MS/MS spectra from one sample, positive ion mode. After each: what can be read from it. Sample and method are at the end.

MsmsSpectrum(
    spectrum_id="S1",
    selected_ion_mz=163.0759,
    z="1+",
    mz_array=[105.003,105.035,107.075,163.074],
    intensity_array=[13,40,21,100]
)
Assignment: Composition C10H11O2+; not identified further. Confidence 0.99. It comes off at 88 s.
Chance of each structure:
  23% Benzoylacetone, CC(=O)CC(=O)c1ccccc1 as [M+H]+
  10% Allyl benzoate, C=CCOC(=O)c1ccccc1 as [M+H]+
  9% 3-hydroxypropyl benzoate, O=C(OCCCO)c1ccccc1 as [M+H-H2O]+
  58% other
Assigned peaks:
  105.035 = C7H5O+ (C3H6O lost)
  163.074 = C10H11O2+ (precursor)

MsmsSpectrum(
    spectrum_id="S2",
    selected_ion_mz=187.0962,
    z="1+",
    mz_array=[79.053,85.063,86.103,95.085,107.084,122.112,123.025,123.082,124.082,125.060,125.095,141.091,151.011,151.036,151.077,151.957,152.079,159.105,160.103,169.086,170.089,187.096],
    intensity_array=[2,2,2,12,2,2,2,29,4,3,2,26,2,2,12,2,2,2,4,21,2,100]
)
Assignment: Ion C9H15O4+, likely [M+H]+ of C9H14O4; structure open. Confidence 0.93. It comes off at 144 s.
Chance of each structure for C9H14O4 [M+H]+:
  6% 3-(7-oxooxepan-2-yl)propanoic acid, O=C(O)CCC1CCCCC(=O)O1
  94% other
Assigned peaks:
  79.053 = C6H7+
  85.063 = C5H9O+
  95.085 = C7H11+ (C2H4O4 lost)
  123.082 = C8H11O+ (CH2O2 + H2O lost)
  125.060 = C7H9O2+ (C2H6O2 lost)
  125.095 = C8H13O+ (CH2O3 lost)
  141.091 = C8H13O2+ (CH2O2 lost)
  151.077 = C9H11O2+ (2 H2O lost)
  169.086 = C9H13O3+ (H2O lost)
  187.096 = C9H15O4+ (precursor)

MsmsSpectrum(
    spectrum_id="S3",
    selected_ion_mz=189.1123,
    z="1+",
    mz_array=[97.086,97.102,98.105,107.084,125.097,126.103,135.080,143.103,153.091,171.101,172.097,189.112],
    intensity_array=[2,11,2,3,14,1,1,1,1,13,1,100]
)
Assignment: C9H16O4, seen as [M+H]+. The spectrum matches Azelaic acid, O=C(O)CCCCCCCC(=O)O (MSI level 2). It comes off at 184 s.
Assigned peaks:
  97.102 = C7H13+ (C2H4O4 lost)
  107.084 = C8H11+ (CH6O4 lost)
  125.097 = C8H13O+ (CH2O2 + H2O lost)
  135.080 = C9H11O+ (3 H2O lost)
  153.091 = C9H13O2+ (2 H2O lost)
  171.101 = C9H15O3+ (H2O lost)
  189.112 = C9H17O4+ (precursor)

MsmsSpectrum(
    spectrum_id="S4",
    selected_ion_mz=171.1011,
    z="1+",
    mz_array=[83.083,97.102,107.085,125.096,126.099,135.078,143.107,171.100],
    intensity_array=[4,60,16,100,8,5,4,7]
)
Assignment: Composition C9H15O3+; not identified further. Confidence 0.98. It comes off at 185 s.
Assigned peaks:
  97.102 = C7H13+ (C2H2O3 lost)
  107.085 = C8H11+ (CH2O2 + H2O lost)
  125.096 = C8H13O+ (CH2O2 lost)
  143.107 = C8H15O2+ (CO lost)
  171.100 = C9H15O3+ (precursor)

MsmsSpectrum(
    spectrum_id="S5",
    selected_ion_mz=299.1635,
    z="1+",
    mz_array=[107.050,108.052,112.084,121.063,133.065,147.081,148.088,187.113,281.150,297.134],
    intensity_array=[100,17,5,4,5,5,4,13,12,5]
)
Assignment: Composition C19H23O3+; not identified further. Confidence 1.00. It comes off at 188 s.
Chance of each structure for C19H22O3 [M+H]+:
  15% 1,7-bis(4-hydroxyphenyl)-(6E)-6-hepten-3-ol, Oc1ccc(C=CCCC(O)CCc2ccc(O)cc2)cc1
  9% Oc1ccc(CCC2CCCC(c3ccc(O)cc3)O2)cc1
  76% other
Assigned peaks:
  107.050 = C7H7O+
  121.063 = C8H9O+
  133.065 = C9H9O+
  147.081 = C10H11O+
  187.113 = C13H15O+

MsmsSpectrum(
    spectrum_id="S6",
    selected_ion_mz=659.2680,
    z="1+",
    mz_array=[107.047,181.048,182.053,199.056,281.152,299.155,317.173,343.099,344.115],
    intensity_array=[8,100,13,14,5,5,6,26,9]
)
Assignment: Composition C34H43O13+; not identified further. Confidence 0.91. It comes off at 218 s.
Assigned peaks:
  181.048 = C9H9O4+
  281.152 = C19H21O2+
  317.173 = C19H25O4+

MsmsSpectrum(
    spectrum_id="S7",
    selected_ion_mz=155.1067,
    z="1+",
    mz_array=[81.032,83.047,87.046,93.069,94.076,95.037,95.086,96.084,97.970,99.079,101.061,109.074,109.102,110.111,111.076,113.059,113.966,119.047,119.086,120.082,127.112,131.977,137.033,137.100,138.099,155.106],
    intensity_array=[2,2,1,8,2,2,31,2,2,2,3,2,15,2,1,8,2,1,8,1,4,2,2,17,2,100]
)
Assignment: Ion C9H15O2+, likely [M+H]+ of C9H14O2; structure open. Class: Lactones. Confidence 0.96. It comes off at 223 s.
Chance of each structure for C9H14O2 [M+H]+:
  33% Octahydrocoumarin, trans-(-)-, O=C1CCC2CCCCC2O1
  18% 5-pent-1-enyloxolan-2-one, CCCC=CC1CCC(=O)O1
  5% 5-(3-methylbut-1-enyl)oxolan-2-one, CC(C)C=CC1CCC(=O)O1
  3% 5-(2,2-dimethylcyclopropyl)oxolan-2-one, CC1(C)CC1C1CCC(=O)O1
  41% other
Assigned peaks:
  81.032 = C5H5O+ (C4H10O lost)
  93.069 = C7H9+ (C2H6O2 lost)
  95.086 = C7H11+ (C2H4O2 lost)
  99.079 = C6H11O+ (C3H4O lost)
  101.061 = C5H9O2+ (C4H6 lost)
  109.102 = C8H13+ (CH2O2 lost)
  113.059 = C6H9O2+ (C3H6 lost)
  119.086 = C9H11+ (2 H2O lost)
  127.112 = C8H15O+ (CO lost)
  155.106 = C9H15O2+ (precursor)

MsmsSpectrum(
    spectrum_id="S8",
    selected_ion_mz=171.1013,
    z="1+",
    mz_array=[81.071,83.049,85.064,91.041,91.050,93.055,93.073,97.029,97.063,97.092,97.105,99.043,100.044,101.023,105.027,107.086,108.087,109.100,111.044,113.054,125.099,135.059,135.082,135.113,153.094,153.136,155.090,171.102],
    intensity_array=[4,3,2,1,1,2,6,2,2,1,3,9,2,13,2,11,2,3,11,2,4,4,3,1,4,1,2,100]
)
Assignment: Ion C9H15O3+, likely [M+H]+ of C9H14O3; structure open. Confidence 0.92. It comes off at 242 s.
Assigned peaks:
  81.071 = C6H9+ (C3H6O3 lost)
  83.049 = C5H7O+ (C4H8O2 lost)
  85.064 = C5H9O+ (C4H6O2 lost)
  93.055 = C3H9O3+ (C6H6 lost)
  97.029 = C5H5O2+ (C4H10O lost)
  97.063 = C6H9O+ (C3H6O2 lost)
  99.043 = C5H7O2+ (C4H8O lost)
  101.023 = C4H5O3+ (C5H10 lost)
  107.086 = C8H11+ (CH2O2 + H2O lost)
  109.100 = C8H13+ (CH2O3 lost)
  111.044 = C6H7O2+ (C3H8O lost)
  135.082 = C9H11O+ (2 H2O lost)
  171.102 = C9H15O3+ (precursor)

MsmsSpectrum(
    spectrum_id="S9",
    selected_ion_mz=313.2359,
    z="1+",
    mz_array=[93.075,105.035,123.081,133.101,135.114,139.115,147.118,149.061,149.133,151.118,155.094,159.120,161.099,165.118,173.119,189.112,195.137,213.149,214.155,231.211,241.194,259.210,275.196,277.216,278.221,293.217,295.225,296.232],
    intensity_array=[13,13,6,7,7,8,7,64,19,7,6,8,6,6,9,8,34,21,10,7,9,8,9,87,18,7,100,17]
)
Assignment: Composition C18H33O4+; not identified further. Confidence 1.00. It comes off at 249 s.
Assigned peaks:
  105.035 = C7H5O+
  123.081 = C8H11O+
  133.101 = C10H13+
  147.118 = C11H15+
  149.061 = C9H9O2+
  149.133 = C11H17+
  173.119 = C9H17O3+
  189.112 = C9H17O4+
  195.137 = C12H19O2+
  213.149 = C12H21O3+
  231.211 = C17H27+ (CH6O4 lost)
  241.194 = C18H25+ (H8O4 lost)
  277.216 = C18H29O2+ (2 H2O lost)
  295.225 = C18H31O3+ (H2O lost)

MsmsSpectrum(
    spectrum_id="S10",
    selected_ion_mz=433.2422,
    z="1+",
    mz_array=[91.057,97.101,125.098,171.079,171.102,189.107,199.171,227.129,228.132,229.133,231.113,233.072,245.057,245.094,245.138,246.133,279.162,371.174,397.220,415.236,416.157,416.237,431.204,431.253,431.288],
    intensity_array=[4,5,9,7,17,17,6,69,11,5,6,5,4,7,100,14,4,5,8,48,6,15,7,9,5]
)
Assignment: Ion formula probably C21H37O9+. It comes off at 257 s.
Assigned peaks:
  97.101 = C7H13+
  125.098 = C8H13O+
  171.079 = C12H11O+
  171.102 = C9H15O3+
  199.171 = C12H23O2+
  227.129 = C12H19O4+
  245.138 = C12H21O5+
  371.174 = C18H27O8+ (C3H10O lost)
  397.220 = C21H33O7+ (2 H2O lost)
  415.236 = C21H35O8+ (H2O lost)

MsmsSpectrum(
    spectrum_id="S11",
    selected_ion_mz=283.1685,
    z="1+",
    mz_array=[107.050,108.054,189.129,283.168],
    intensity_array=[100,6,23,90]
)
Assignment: Composition C19H23O2+; not identified further. Confidence 1.00. It comes off at 260 s.
Chance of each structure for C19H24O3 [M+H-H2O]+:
  10% Centrolobol, Oc1ccc(CCCCC(O)CCc2ccc(O)cc2)cc1
  90% other
Assigned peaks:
  107.050 = C7H7O+
  189.129 = C13H17O+ (C6H6O lost)
  283.168 = C19H23O2+ (precursor)

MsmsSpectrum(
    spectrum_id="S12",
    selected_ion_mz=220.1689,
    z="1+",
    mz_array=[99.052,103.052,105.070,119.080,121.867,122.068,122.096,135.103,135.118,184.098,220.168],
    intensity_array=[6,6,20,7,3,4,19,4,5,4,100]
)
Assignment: Ion C14H22NO+, likely [M+H]+ of C14H21NO; structure open. Confidence 0.95. It comes off at 284 s.
Chance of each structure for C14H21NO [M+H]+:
  27% Phenylethylamide 219.2, CCCCCC(=O)NCCc1ccccc1
  3% 2,3-dimethyl-N-(2-phenylethyl)butanamide, CC(C)C(C)C(=O)NCCc1ccccc1
  70% other
Assigned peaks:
  105.070 = C8H9+
  122.096 = C8H12N+ (C6H10O lost)
  135.118 = C10H15+ (C4H7NO lost)
  220.168 = C14H22NO+ (precursor)

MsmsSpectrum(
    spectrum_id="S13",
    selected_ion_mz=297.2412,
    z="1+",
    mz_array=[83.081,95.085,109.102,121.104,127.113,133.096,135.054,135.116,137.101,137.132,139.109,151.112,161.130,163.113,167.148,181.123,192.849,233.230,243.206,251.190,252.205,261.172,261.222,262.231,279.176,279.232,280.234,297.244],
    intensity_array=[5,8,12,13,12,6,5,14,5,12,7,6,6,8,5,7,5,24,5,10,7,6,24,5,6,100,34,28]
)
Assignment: Composition C18H33O3+; not identified further. Confidence 1.00. It comes off at 295 s.
Assigned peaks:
  95.085 = C7H11+
  109.102 = C8H13+
  127.113 = C8H15O+
  135.116 = C10H15+
  137.132 = C10H17+
  151.112 = C10H15O+
  163.113 = C11H15O+
  181.123 = C11H17O2+
  261.222 = C18H29O+ (2 H2O lost)
  279.232 = C18H31O2+ (H2O lost)
  297.244 = C18H33O3+ (precursor)

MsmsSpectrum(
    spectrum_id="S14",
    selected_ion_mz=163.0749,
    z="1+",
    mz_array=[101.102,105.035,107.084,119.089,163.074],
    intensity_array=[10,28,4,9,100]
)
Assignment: Composition C10H11O2+; not identified further. May be an in-source fragment. Confidence 0.94. It comes off at 314 s.
Assigned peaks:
  105.035 = C7H5O+ (C3H6O lost)
  107.084 = C8H11+ (C2O2 lost)
  163.074 = C10H11O2+ (precursor)

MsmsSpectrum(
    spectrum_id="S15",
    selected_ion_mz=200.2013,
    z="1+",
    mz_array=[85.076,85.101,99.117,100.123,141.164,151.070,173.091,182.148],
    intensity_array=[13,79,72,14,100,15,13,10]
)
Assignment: Composition C12H26NO+; not identified further. Confidence 0.99. It comes off at 329 s.
Assigned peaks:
  85.101 = C6H13+
  99.117 = C7H15+
  141.164 = C10H21+ (C2H5NO lost)

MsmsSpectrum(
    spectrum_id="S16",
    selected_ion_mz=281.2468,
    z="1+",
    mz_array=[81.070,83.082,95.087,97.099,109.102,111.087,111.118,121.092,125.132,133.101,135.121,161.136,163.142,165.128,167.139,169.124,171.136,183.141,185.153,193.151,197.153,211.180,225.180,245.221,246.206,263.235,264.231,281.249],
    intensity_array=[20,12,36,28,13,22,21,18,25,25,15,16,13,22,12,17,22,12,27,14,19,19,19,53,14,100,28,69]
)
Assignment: Composition C18H33O2+; not identified further. Confidence 0.99. It comes off at 364 s.
Assigned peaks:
  81.070 = C6H9+
  95.087 = C7H11+
  97.099 = C7H13+
  109.102 = C8H13+
  111.118 = C8H15+
  125.132 = C9H17+
  133.101 = C10H13+
  165.128 = C11H17O+
  169.124 = C10H17O2+
  171.136 = C10H19O2+
  185.153 = C11H21O2+ (C7H12 lost)
  197.153 = C12H21O2+ (C6H12 lost)
  263.235 = C18H31O+ (H2O lost)
  281.249 = C18H33O2+ (precursor)

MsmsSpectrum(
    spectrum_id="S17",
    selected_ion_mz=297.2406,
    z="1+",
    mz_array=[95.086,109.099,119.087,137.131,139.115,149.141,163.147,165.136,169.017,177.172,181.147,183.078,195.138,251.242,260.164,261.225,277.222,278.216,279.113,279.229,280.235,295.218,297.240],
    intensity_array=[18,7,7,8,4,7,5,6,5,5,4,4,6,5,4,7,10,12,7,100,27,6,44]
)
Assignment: Composition C18H33O3+; not identified further. Confidence 0.92. It comes off at 376 s.
Assigned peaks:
  95.086 = C7H11+
  119.087 = C9H11+
  137.131 = C10H17+
  163.147 = C12H19+
  195.138 = C12H19O2+
  279.229 = C18H31O2+ (H2O lost)
  297.240 = C18H33O3+ (precursor)

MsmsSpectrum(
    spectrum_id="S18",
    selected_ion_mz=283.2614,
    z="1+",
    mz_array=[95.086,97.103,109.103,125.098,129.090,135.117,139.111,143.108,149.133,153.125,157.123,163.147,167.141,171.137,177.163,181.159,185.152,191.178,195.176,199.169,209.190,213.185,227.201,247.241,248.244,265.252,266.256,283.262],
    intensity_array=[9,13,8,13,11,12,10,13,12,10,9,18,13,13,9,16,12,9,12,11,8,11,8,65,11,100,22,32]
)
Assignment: Composition C18H35O2+; not identified further. Confidence 1.00. It comes off at 387 s.
Assigned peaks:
  95.086 = C7H11+
  125.098 = C8H13O+
  129.090 = C7H13O2+
  135.117 = C10H15+
  139.111 = C9H15O+
  143.108 = C8H15O2+
  149.133 = C11H17+
  157.123 = C9H17O2+
  171.137 = C10H19O2+
  181.159 = C12H21O+
  185.152 = C11H21O2+ (C7H14 lost)
  195.176 = C13H23O+ (C5H12O lost)
  199.169 = C12H23O2+ (C6H12 lost)
  209.190 = C14H25O+ (C4H10O lost)
  213.185 = C13H25O2+ (C5H10 lost)
  227.201 = C14H27O2+ (C4H8 lost)
  247.241 = C18H31+ (2 H2O lost)
  265.252 = C18H33O+ (H2O lost)
  283.262 = C18H35O2+ (precursor)

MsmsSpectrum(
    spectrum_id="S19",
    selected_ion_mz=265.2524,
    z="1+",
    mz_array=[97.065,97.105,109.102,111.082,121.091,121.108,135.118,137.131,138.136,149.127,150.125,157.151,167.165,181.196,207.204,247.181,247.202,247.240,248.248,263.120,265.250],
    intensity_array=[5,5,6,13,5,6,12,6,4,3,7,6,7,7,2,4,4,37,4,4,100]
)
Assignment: Composition C18H33O+; not identified further. Confidence 0.95. It comes off at 387 s.
Assigned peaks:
  97.065 = C6H9O+
  109.102 = C8H13+
  111.082 = C7H11O+
  135.118 = C10H15+
  137.131 = C10H17+
  181.196 = C13H25+ (C5H8O lost)
  247.240 = C18H31+ (H2O lost)
  265.250 = C18H33O+ (precursor)

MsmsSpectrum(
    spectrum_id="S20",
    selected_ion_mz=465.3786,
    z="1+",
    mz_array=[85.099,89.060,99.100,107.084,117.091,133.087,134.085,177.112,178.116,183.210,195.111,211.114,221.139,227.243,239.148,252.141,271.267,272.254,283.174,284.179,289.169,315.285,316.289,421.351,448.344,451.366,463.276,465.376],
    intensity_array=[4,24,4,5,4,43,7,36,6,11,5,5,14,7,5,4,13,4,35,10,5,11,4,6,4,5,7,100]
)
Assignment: Ion C25H53O7+, likely [M+H]+ of C25H52O7; structure open. Confidence 0.93. It comes off at 397 s.
Chance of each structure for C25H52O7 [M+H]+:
  34% CCCCCCCCCCCCCOCCOCCOCCOCCOCCOCCO
  13% CC(C)CCCCCCCCCCOCCOCCOCCOCCOCCOCCO
  53% other
Assigned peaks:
  107.084 = C8H11+
  117.091 = C6H13O2+
  183.210 = C13H27+
  239.148 = C10H23O6+
  283.174 = C12H27O7+
  421.351 = C23H49O6+ (C2H4O lost)
  451.366 = C24H51O7+ (CH2 lost)
  465.376 = C25H53O7+ (precursor)

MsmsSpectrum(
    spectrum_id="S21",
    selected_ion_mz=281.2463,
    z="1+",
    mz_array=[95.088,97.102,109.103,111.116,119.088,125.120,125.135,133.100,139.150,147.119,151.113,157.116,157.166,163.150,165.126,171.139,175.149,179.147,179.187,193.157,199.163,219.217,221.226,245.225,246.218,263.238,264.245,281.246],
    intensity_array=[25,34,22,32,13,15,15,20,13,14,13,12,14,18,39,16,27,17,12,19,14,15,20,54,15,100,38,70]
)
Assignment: Composition C18H33O2+; not identified further. Confidence 0.99. It comes off at 404 s.
Assigned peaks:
  97.102 = C7H13+
  111.116 = C8H15+
  133.100 = C10H13+
  151.113 = C10H15O+
  163.150 = C12H19+
  165.126 = C11H17O+
  171.139 = C10H19O2+
  193.157 = C13H21O+ (C5H12O lost)
  221.226 = C16H29+ (C2H4O2 lost)
  245.225 = C18H29+ (2 H2O lost)
  263.238 = C18H31O+ (H2O lost)
  281.246 = C18H33O2+ (precursor)

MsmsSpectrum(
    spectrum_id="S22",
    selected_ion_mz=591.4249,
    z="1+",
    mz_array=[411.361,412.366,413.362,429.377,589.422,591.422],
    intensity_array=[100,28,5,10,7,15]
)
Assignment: Ion C35H59O7+, likely [M+H]+ of C35H58O7; structure open. Confidence 0.94. It comes off at 431 s.
Chance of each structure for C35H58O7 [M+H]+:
  47% CCC(CCC(C)C1CCC2C3C(=O)C=C4CC(OC5OC(CO)C(O)C(O)C5O)CCC4(C)C3CCC12C)C(C)C
  53% other
Assigned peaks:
  411.361 = C29H47O+
  413.362 = C25H49O4+
  429.377 = C29H49O2+
  591.422 = C35H59O7+ (precursor)

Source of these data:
Sample origin: Homo sapiens
Instrument: maXis
Preparation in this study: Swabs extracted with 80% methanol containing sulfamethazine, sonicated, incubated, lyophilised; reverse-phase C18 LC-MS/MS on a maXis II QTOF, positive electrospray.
Treatment: decomposition of donor body outdoors
Material: skin swab
Method: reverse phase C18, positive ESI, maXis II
Extract: 80% methanol
Clinical group: deceased
Dataset: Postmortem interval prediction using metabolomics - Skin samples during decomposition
